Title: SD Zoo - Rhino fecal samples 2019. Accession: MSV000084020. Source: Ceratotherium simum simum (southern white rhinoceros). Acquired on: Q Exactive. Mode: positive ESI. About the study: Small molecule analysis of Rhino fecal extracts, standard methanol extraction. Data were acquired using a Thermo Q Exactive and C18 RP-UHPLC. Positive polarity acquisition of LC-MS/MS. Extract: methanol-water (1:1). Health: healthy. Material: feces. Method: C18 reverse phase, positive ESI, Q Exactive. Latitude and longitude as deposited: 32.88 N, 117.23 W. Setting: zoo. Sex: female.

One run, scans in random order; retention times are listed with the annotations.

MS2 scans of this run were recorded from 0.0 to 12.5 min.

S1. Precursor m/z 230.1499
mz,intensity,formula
230.150,100,C10H20N3O3+ precursor
86.097,63,C5H12N+ (loss of C5H8N2O3)
116.071,29,C5H10NO2+ (loss of C5H10N2O)
198.124,27,C9H16N3O2+ (loss of CH4O)
70.066,17,C4H8N+ (loss of C6H12N2O3)
212.139,15,C10H18N3O2+ (loss of H2O)
87.044,13,C4H7O2+ (loss of C6H13N3O)
84.081,9,C5H10N+ (loss of C5H10N2O3)
101.060,8,C5H9O2+ (loss of C5H11N3O)
144.102,7,C7H14NO2+ (loss of C3H6N2O)
58.066,7,C3H8N+ (loss of C7H12N2O3)
85.065,6,C5H9O+ (loss of C5H11N3O2)
212.163,5,
129.103,4,C6H13N2O+ (loss of C4H7NO2)
102.091,4,C5H12NO+ (loss of C5H8N2O2)
84.960,4,
210.921,4,
192.910,4,
186.987,4,
112.111,3,C7H14N+ (loss of C3H6N2O3)
95.086,3,C7H11+ (loss of C3H9N3O3)
98.097,3,C6H12N+ (loss of C4H8N2O3)
-> Composition C10H20N3O3+; not identified further. Class: Carboxylic acids and derivatives. Estimated probability 0.99. Observed at 0.7 min.

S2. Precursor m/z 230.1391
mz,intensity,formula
113.060,100,C6H9O2+ (loss of C5H11NO2)
100.076,81,C5H10NO+ (loss of C6H10O3)
118.086,19,C5H12NO2+ (loss of C6H8O2)
230.139,10,C11H20NO4+ precursor
101.060,10,C5H9O2+ (loss of C6H11NO2)
84.960,8,
95.049,8,C6H7O+ (loss of C5H13NO3)
213.051,6,
137.029,6,
196.785,6,
70.065,5,C4H8N+ (loss of C7H12O4)
-> C11H20NO4+; most likely C11H19NO4 as [M+H]+. No structure assigned. Estimated probability 0.91. Observed at 2.0 min.
Candidates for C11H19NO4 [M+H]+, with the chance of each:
  3-methyl-2-(5-oxohexanoylamino)butanoic acid, CC(=O)CCCC(=O)NC(C(=O)O)C(C)C 0.07
  CC(=CC(=O)NCCCCC(=O)O)CCO (in silico) 0.03
  other 0.90

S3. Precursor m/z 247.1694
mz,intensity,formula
247.170,100,C16H23O2+ precursor
149.096,40,C10H13O+ (loss of C6H10O)
131.086,27,C10H11+ (loss of C6H12O2)
229.158,26,C16H21O+ (loss of H2O)
163.111,23,C11H15O+ (loss of C5H8O)
119.086,23,C9H11+ (loss of C7H12O2)
107.086,22,C8H11+ (loss of C8H12O2)
105.070,21,C8H9+ (loss of C8H14O2)
81.070,18,C6H9+ (loss of C10H14O2)
124.087,17,
145.101,16,C11H13+ (loss of C5H10O2)
121.101,15,C9H13+ (loss of C7H10O2)
93.070,15,C7H9+ (loss of C9H14O2)
211.148,13,C16H19+ (loss of 2 H2O)
123.081,12,C8H11O+ (loss of C8H12O)
135.080,12,C9H11O+ (loss of C7H12O)
187.148,11,C14H19+ (loss of C2H4O2)
201.164,11,C15H21+ (loss of CH2O2)
137.096,11,C9H13O+ (loss of C7H10O)
79.054,10,C6H7+ (loss of C10H16O2)
67.055,10,C5H7+ (loss of C11H16O2)
125.096,10,C8H13O+ (loss of C8H10O)
111.081,10,C7H11O+ (loss of C9H12O)
159.117,8,C12H15+ (loss of C4H8O2)
133.101,8,C10H13+ (loss of C6H10O2)
143.086,8,C11H11+ (loss of C5H12O2)
95.086,8,C7H11+ (loss of C9H12O2)
183.118,8,C14H15+ (loss of C2H8O2)
-> Composition C16H23O2+; not identified further. Estimated probability 1.00. Observed at 3.8 min.

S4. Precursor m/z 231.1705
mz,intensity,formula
86.097,100,C5H12N+ (loss of C6H11NO3)
72.081,81,C4H10N+ (loss of C7H13NO3)
172.133,21,
198.124,9,
231.174,7,
84.960,6,
132.102,5,C6H14NO2+ (loss of C5H9NO)
55.055,5,C4H7+ (loss of C7H16N2O3)
87.100,5,
84.081,4,C5H10N+ (loss of C6H13NO3)
92.096,4,
87.044,4,
100.076,4,
-> Tentative: ValylIsoleucine (C11H22N2O3, [M+H]+), C(C)(C)C(N)C(=O)NC(C(=O)O)C(C)CC, or a close isomer. The spectrum does not separate it from Leucylvaline (CC(C)CC(N)C(=O)NC(C(=O)O)C(C)C). Observed at 0.7 min.

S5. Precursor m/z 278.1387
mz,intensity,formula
70.065,100,C4H8N+
278.139,55,C15H20NO4+ precursor
120.081,22,C8H10N+ (loss of C7H10O4)
130.086,22,C6H12NO2+ (loss of C9H8O2)
84.081,7,C5H10N+ (loss of C10H10O4)
121.028,5,C7H5O2+ (loss of C8H15NO2)
-> Composition C15H20NO4+; not identified further. Estimated probability 0.99. Observed at 2.4 min.

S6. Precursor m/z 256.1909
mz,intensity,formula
256.191,100,C14H26NO3+ precursor
130.086,95,C6H12NO2+ (loss of C8H14O)
170.096,27,
112.076,26,C6H10NO+ (loss of C8H16O2)
84.081,20,C5H10N+ (loss of C9H16O3)
238.180,19,C14H24NO2+ (loss of H2O)
140.069,10,
87.044,9,C4H7O2+ (loss of C10H19NO)
156.081,7,
223.919,7,
101.060,6,C5H9O2+ (loss of C9H17NO)
232.296,6,
-> C14H26NO3+; most likely C14H25NO3 as [M+H]+. No structure assigned. Estimated probability 0.96. Observed at 2.5 min.

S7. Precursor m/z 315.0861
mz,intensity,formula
287.092,100,C16H15O5+ (loss of CO)
241.086,73,C15H13O3+ (loss of C2H2O3)
269.082,41,C16H13O4+ (loss of CH2O2)
223.075,14,C15H11O2+ (loss of C2H4O4)
163.039,13,C9H7O3+ (loss of C8H8O3)
288.095,13,
315.091,13,
123.044,12,C7H7O2+ (loss of C10H8O4)
107.049,11,C7H7O+
227.071,9,C14H11O3+ (loss of C3H4O3)
195.080,8,C14H11O+ (loss of C3H4O5)
156.082,8,
171.080,7,C12H11O+ (loss of C5H4O5)
282.230,7,
80.967,6,
-> Composition C17H15O6+; not identified further. Estimated probability 1.00. Observed at 2.6 min.

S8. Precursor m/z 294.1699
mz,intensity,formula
294.170,100,C16H24NO4+ precursor
208.134,29,C12H18NO2+ (loss of C4H6O2)
190.123,28,C12H16NO+ (loss of C4H8O3)
87.044,16,C4H7O2+
270.874,5,
84.081,5,C5H10N+
59.939,4,
86.072,4,
-> Composition C16H24NO4+; not identified further. Estimated probability 0.98. Observed at 2.3 min.

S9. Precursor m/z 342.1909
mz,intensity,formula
100.076,100,C5H10NO+
126.091,22,C7H12NO+
306.171,14,C17H24NO4+ (loss of 2 H2O)
109.028,11,C6H5O2+
189.091,11,
101.060,11,C5H9O2+
225.112,10,C12H17O4+ (loss of C5H11NO2)
107.049,9,C7H7O+
118.086,9,C5H12NO2+
161.096,8,C11H13O+ (loss of C6H15NO5)
260.166,8,C16H22NO2+ (loss of CH6O4)
342.193,8,C17H28NO6+ precursor
133.101,7,C10H13+
171.081,6,C12H11O+ (loss of C5H17NO5)
87.067,5,
67.055,4,C5H7+
214.748,4,
123.043,4,
109.065,4,
50.946,3,
-> C17H28NO6+; most likely C17H27NO6 as [M+H]+. No structure assigned. Estimated probability 0.96. Observed at 3.5 min.

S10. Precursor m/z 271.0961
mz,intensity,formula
225.091,100,C15H13O2+ (loss of CH2O2)
207.080,27,C15H11O+ (loss of CH2O2 + H2O)
271.095,25,C16H15O4+ precursor
197.097,18,C14H13O+ (loss of C2H2O3)
131.049,17,C9H7O+ (loss of C7H8O3)
179.086,17,
210.067,15,
107.049,13,C7H7O+ (loss of C9H8O3)
226.095,8,
169.065,7,
253.086,7,C16H13O3+ (loss of H2O)
108.053,6,
252.159,6,
183.080,5,C13H11O+ (loss of C3H4O3)
252.109,5,
84.081,4,
180.088,4,
253.196,4,
182.070,4,
67.055,4,
119.086,4,
133.101,4,
-> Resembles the [M+H]+ spectrum of 3-phenyllactic acid (O=C(O)C(O)Cc1ccccc1, m/z 167.0703); the precursor differs by +C7H4O. 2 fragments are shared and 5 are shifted. Ion C16H15O4+, neutral C16H14O4. The scaffold is a hypothesis. Observed at 3.1 min.

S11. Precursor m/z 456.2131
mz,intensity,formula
265.119,100,C13H17N2O4+ (loss of C11H13NO2)
192.102,67,C11H14NO2+
164.107,29,C10H14NO+
456.212,27,C24H30N3O6+ precursor
266.123,9,
289.118,9,C15H17N2O4+ (loss of C9H13NO2)
315.132,8,
317.113,6,C16H17N2O5+ (loss of C8H13NO)
138.092,5,C8H12NO+
318.740,5,
83.085,5,C6H11+
102.063,4,
-> Composition C24H30N3O6+; not identified further. Estimated probability 0.96. Observed at 3.3 min.

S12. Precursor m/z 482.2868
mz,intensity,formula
482.287,100,C24H40N3O7+ precursor
110.071,36,C5H8N3+
156.077,29,C6H10N3O2+
436.282,18,C23H38N3O5+ (loss of CH2O2)
464.277,13,
418.271,12,C23H36N3O4+ (loss of CH2O2 + H2O)
95.060,7,C5H7N2+
112.087,6,C5H10N3+
84.081,5,C5H10N+
291.197,3,C18H27O3+ (loss of C6H13N3O4)
83.061,3,C4H7N2+
438.294,3,
113.071,3,C5H9N2O+
465.284,3,
459.931,3,
149.096,3,C10H13O+
349.679,2,
55.978,2,
-> C24H40N3O7+; most likely C24H39N3O7 as [M+H]+. No structure assigned. Estimated probability 0.87. Observed at 3.3 min.

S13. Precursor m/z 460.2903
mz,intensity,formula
158.118,100,C8H16NO2+
272.186,84,C14H26NO4+ (loss of C9H16O4)
160.097,54,C7H14NO3+
460.296,26,C23H42NO8+ precursor
140.107,19,C8H14NO+
188.129,19,C9H18NO3+
302.196,18,C15H28NO5+ (loss of C8H14O3)
137.096,16,C9H13O+
142.086,16,C7H12NO2+
218.139,14,C10H20NO4+
101.060,14,C5H9O2+
112.076,10,C6H10NO+
332.208,9,C16H30NO6+ (loss of C7H12O2)
118.087,8,C5H12NO2+
273.188,8,
442.279,6,C23H40NO7+ (loss of H2O)
159.121,6,
100.076,6,C5H10NO+
236.165,6,C14H22NO2+
84.081,6,C5H10N+
388.234,5,
140.070,5,C7H10NO2+
274.167,5,
442.193,4,
370.225,4,
145.136,4,
126.093,4,
115.075,4,
-> Ion formula probably C23H42NO8+. Estimated probability 0.63. Observed at 3.4 min.

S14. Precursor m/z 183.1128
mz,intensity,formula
124.076,100,C7H10NO+ (loss of C2H5NO)
166.087,45,C9H12NO2+ (loss of NH3)
183.113,32,C9H15N2O2+ precursor
138.091,23,C8H12NO+ (loss of CH3NO)
113.964,14,
178.970,12,
110.060,10,C6H8NO+ (loss of C3H7NO)
123.081,9,C8H11O+ (loss of CH4N2O)
137.060,8,C8H9O2+ (loss of CH6N2)
96.081,8,C6H10N+ (loss of C3H5NO2)
174.152,7,
154.087,6,C8H12NO2+ (loss of CH3N)
56.965,6,
51.935,5,
-> Composition C9H15N2O2+; not identified further. Estimated probability 1.00. Observed at 1.3 min.

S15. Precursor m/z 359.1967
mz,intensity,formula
342.170,100,C20H24NO4+ (loss of NH3)
180.081,42,C13H10N+ (loss of C7H17NO4)
286.181,38,C18H24NO2+ (loss of C2H3NO2)
144.080,27,C10H10N+
324.160,26,C20H22NO3+ (loss of H2O + NH3)
359.194,22,C20H27N2O4+ precursor
168.081,15,C12H10N+ (loss of C8H17NO4)
130.065,12,C9H8N+
188.070,9,C11H10NO2+ (loss of C9H17NO2)
278.155,8,C19H20NO+ (loss of CH7NO3)
196.077,8,
282.148,8,C18H20NO2+ (loss of C2H7NO2)
296.166,8,
343.174,8,
172.133,7,C9H18NO2+ (loss of C11H9NO2)
273.776,6,
95.049,5,C6H7O+
71.976,5,
-> C20H27N2O4+; most likely C20H26N2O4 as [M+H]+. No structure assigned. Estimated probability 0.75. Observed at 3.5 min.
Candidates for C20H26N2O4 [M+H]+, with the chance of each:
  O=C(O)CCCCCCCC1NC(C(=O)O)Cc2c1[nH]c1ccccc21 (in silico) 0.15
  other 0.85

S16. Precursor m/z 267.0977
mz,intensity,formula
150.055,100,C8H8NO2+ (loss of C4H7NO3)
136.062,19,
267.099,8,C12H15N2O5+ precursor
101.060,6,C5H9O2+ (loss of C7H6N2O3)
167.082,4,C8H11N2O2+ (loss of C4H4O3)
55.055,4,
151.058,4,
-> Formula C12H14N2O5 ([M+H]+), rings plus double bonds: 7. No structure assigned. Observed at 0.4 min.

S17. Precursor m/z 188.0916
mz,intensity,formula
128.071,100,C6H10NO2+ (loss of C2H4O2)
188.092,57,C8H14NO4+ precursor
142.086,45,C7H12NO2+ (loss of CH2O2)
116.071,30,C5H10NO2+ (loss of C3H4O2)
70.065,20,C4H8N+ (loss of C4H6O4)
142.123,19,
170.118,17,
98.060,16,C5H8NO+ (loss of C3H6O3)
170.081,15,C8H12NO3+ (loss of H2O)
84.081,13,C5H10N+ (loss of C3H4O4)
100.076,13,C5H10NO+ (loss of C3H4O3)
112.076,12,C6H10NO+ (loss of C2H4O3)
130.086,12,C6H12NO2+ (loss of C2H2O2)
114.055,10,C5H8NO2+ (loss of C3H6O2)
101.060,9,C5H9O2+ (loss of C3H5NO2)
82.065,8,C5H8N+ (loss of C3H6O4)
87.044,8,C4H7O2+ (loss of C4H7NO2)
128.107,8,
72.081,7,C4H10N+ (loss of C4H4O4)
124.076,6,C7H10NO+ (loss of CH2O2 + H2O)
86.060,5,C4H8NO+ (loss of C4H6O3)
124.112,4,
144.102,4,C7H14NO2+ (loss of CO2)
96.081,4,C6H10N+ (loss of C2H4O4)
126.091,4,C7H12NO+ (loss of CH2O3)
55.055,4,
83.049,4,
129.074,3,
-> C8H14NO4+; most likely C8H13NO4 as [M+H]+. No structure assigned. Estimated probability 0.87. Observed at 0.4 min.

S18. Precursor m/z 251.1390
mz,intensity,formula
251.139,100,C13H19N2O3+ precursor
101.060,11,C5H9O2+ (loss of C8H10N2O)
233.129,9,C13H17N2O2+ (loss of H2O)
151.087,8,C8H11N2O+ (loss of C5H8O2)
55.055,7,C4H7+ (loss of C9H12N2O3)
152.071,7,C8H10NO2+ (loss of C5H9NO)
87.044,6,C4H7O2+ (loss of C9H12N2O)
152.107,5,C9H14NO+ (loss of C4H5NO2)
150.091,5,C9H12NO+ (loss of C4H7NO2)
233.093,5,
164.107,4,C10H14NO+ (loss of C3H5NO2)
70.065,4,C4H8N+ (loss of C9H11NO3)
62.014,3,
84.081,3,C5H10N+ (loss of C8H9NO3)
215.167,3,
136.075,3,C8H10NO+ (loss of C5H9NO2)
136.063,3,C7H8N2O+•
-> Composition C13H19N2O3+; not identified further. Estimated probability 0.97. Observed at 0.5 min.
Candidates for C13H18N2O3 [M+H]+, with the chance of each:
  Bohemamine D, CC(C)=CC(=O)NC1=CC(=O)C2(O)CCC(C)N12 0.11
  CC=C(C)C(=O)NC1=CC(=O)C2(O)CCC(C)N12 (in silico) 0.05
  other 0.84

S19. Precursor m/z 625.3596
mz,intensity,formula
344.173,100,C19H24N2O4+•
468.250,95,C26H34N3O5+ (loss of C8H15NO2)
593.332,38,C33H45N4O6+ (loss of CH4O)
301.155,34,C17H21N2O3+
343.165,32,C19H23N2O4+
469.253,18,
231.113,12,C13H15N2O2+
329.149,10,
594.337,10,
345.178,9,
126.092,9,C7H12NO+
302.158,9,
285.161,7,C17H21N2O2+
375.189,6,
276.704,5,
-> C34H49N4O7+; most likely C34H48N4O7 as [M+H]+. No structure assigned. Estimated probability 0.97. Observed at 3.8 min.

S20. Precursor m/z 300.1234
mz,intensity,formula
300.123,100,C17H18NO4+ precursor
265.086,39,C17H13O3+ (loss of H2O + NH3)
282.112,21,C17H16NO3+ (loss of H2O)
282.172,10,
283.097,8,C17H15O4+ (loss of NH3)
107.050,7,C7H7O+ (loss of C10H11NO3)
84.081,6,C5H10N+
123.044,6,C7H7O2+ (loss of C10H11NO2)
161.060,5,C10H9O2+ (loss of C7H9NO2)
134.842,4,
98.962,3,
65.087,3,
-> Composition C17H18NO4+; not identified further. Estimated probability 1.00. Observed at 3.0 min.

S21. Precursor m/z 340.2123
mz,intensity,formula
340.213,100,C18H30NO5+ precursor
322.202,44,C18H28NO4+ (loss of H2O)
304.191,38,C18H26NO3+ (loss of 2 H2O)
150.091,6,C9H12NO+ (loss of C9H18O4)
166.086,6,C9H12NO2+ (loss of C9H18O3)
164.071,6,C9H10NO2+ (loss of C9H20O3)
305.195,5,
182.081,5,C9H12NO3+ (loss of C9H18O2)
154.086,5,C8H12NO2+ (loss of C10H18O3)
235.132,4,C14H19O3+ (loss of C4H11NO2)
138.091,4,C8H12NO+
172.097,4,C8H14NO3+ (loss of C10H16O2)
128.097,4,
142.850,3,
151.075,3,C9H11O2+ (loss of C9H19NO3)
-> C18H30NO5+; most likely C18H29NO5 as [M+H]+. No structure assigned. Estimated probability 0.91. Observed at 3.0 min.
